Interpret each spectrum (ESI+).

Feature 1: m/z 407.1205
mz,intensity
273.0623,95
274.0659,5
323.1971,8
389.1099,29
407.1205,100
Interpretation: Likely formula C17H18N4O8 ([M+H]+, ion C17H19N4O8+). Class: Pteridines and derivatives. Elutes at 1.5 min.
Possible structures for C17H18N4O8 [M+H]+ (probability): O=c1[nH]c(=O)c2nc(-c3ccc(O)cc3)c(=O)n(CC(O)C(O)C(O)CO)c2[nH]1, p=13%; none of these, p=87%
Assigned peaks: 273.0623 C12H9N4O4+ loss of C5H10O4; 389.1099 C17H17N4O7+ loss of H2O; 407.1205 precursor

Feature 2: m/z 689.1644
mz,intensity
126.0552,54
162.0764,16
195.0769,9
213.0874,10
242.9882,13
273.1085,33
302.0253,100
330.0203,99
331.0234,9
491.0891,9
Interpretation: Unassigned. Elutes at 1.8 min.

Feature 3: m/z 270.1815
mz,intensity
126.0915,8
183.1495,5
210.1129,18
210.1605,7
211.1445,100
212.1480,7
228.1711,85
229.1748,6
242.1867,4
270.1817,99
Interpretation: Likely formula C13H23N3O3 ([M+H]+, ion C13H24N3O3+). Elutes at 1.7 min.
Possible structures for C13H23N3O3 [M+H]+ (probability): CC(=O)NCCCCC1NC(=O)C(C(C)C)NC1=O (in silico), p=16%; none of these, p=84%
Assigned peaks: 126.0915 C7H12NO+ loss of C6H12N2O2; 183.1495 C10H19N2O+ loss of C3H5NO2; 210.1129 C11H16NO3+ loss of C2H8N2; 210.1605 C11H20N3O+ loss of C2H4O2; 211.1445 C11H19N2O2+ loss of C2H5NO; 228.1711 C11H22N3O2+ loss of C2H2O; 242.1867 C12H24N3O2+ loss of CO; 270.1817 precursor

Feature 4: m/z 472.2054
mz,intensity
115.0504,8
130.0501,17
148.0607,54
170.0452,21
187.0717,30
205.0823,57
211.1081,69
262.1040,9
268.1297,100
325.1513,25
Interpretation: Likely formula C19H29N5O9 ([M+H]+, ion C19H30N5O9+). Class: Polypeptides. Elutes at 1.3 min.
Assigned peaks: 115.0504 C4H7N2O2+; 130.0501 C5H8NO3+; 148.0607 C5H10NO4+; 187.0717 C7H11N2O4+; 205.0823 C7H13N2O5+; 211.1081 C10H15N2O3+; 262.1040 C9H16N3O6+; 268.1297 C12H18N3O4+; 325.1513 C14H21N4O5+ loss of C5H9NO4

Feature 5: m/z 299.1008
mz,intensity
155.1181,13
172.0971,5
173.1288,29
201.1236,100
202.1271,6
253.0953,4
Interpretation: Likely formula C9H19N2O7P ([M+H]+, ion C9H20N2O7P+). Class: Carboxylic acids and derivatives. Elutes at 0.7 min.
Assigned peaks: 155.1181 C8H15N2O+ loss of CH5O6P; 172.0971 C8H14NO3+ loss of CH6NO4P; 173.1288 C8H17N2O2+ loss of CH3O5P; 201.1236 C9H17N2O3+ loss of H3PO4; 253.0953 C8H18N2O5P+ loss of CH2O2

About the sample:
Source: Streptomyces sp.
Instrument: Q Exactive
Study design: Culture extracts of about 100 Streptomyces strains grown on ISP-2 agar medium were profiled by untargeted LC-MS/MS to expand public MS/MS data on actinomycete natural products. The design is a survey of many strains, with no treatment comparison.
Sample metadata: medium: ISP-2 agar; material: culture extract; extract: methanol; time: 14 days; method: C18 reversed phase, positive mode DDA, Q Exactive
Data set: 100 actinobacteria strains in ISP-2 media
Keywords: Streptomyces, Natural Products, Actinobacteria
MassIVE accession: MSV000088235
